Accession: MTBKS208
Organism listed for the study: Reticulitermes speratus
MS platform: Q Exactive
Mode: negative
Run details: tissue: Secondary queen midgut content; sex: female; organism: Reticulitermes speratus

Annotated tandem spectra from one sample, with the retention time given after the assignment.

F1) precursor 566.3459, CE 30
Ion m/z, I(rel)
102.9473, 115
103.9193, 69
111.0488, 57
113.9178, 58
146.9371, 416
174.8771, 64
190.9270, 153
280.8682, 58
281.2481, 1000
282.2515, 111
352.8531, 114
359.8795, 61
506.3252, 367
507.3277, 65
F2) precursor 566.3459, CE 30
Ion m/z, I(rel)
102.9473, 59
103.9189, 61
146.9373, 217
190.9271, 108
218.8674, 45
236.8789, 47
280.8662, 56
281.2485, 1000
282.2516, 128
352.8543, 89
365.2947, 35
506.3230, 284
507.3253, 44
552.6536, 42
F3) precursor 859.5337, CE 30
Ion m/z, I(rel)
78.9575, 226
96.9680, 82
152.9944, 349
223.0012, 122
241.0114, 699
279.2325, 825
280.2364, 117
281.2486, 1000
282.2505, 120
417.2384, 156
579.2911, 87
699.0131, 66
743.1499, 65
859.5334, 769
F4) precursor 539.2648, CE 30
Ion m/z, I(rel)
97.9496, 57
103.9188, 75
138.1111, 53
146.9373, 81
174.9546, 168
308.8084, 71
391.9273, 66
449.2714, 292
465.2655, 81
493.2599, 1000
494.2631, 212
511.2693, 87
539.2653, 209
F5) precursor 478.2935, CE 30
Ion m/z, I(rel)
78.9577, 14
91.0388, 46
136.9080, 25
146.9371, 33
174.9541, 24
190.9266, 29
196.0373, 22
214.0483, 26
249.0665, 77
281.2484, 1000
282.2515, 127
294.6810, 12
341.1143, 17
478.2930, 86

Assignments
F1 (566.3459): [M+HCOO]- of LPC 18:1, C26H52NO7P (rule-based lipid annotation). The chain is known only by its carbons and double bonds. tR 14.59 min.
Peak assignments: 506.3252: C25H49NO7P- loss of C2H4O2
F2 (566.3459): Ion C27H53NO9P-, likely [M+HCOO]- of C26H52NO7P; structure open. tR 13.64 min.
Peak assignments: 281.2485: C18H33O2-
F3 (859.5337): Fragments are those of a phosphatidylinositol. Mass fits PI 18:1_18:2, C45H81O13P, as [M-H]-. tR 31.24 min.
Peak assignments: 859.5334: C45H80O13P- (precursor) | 281.2486: C18H33O2- | 223.0012: C6H8O7P-
F4 (539.2648): The ion is C31H39O8-. tR 32.91 min.
Peak assignments: 539.2653: C31H39O8- (precursor) | 493.2599: C30H37O6- loss of CH2O2 | 465.2655: C29H37O5- loss of C2H2O3 | 449.2714: C29H37O4- loss of C2H2O4
F5 (478.2935): Level 3: LPE 18:1 | C23H46NO7P | [M-H]-. tR 14.14 min.
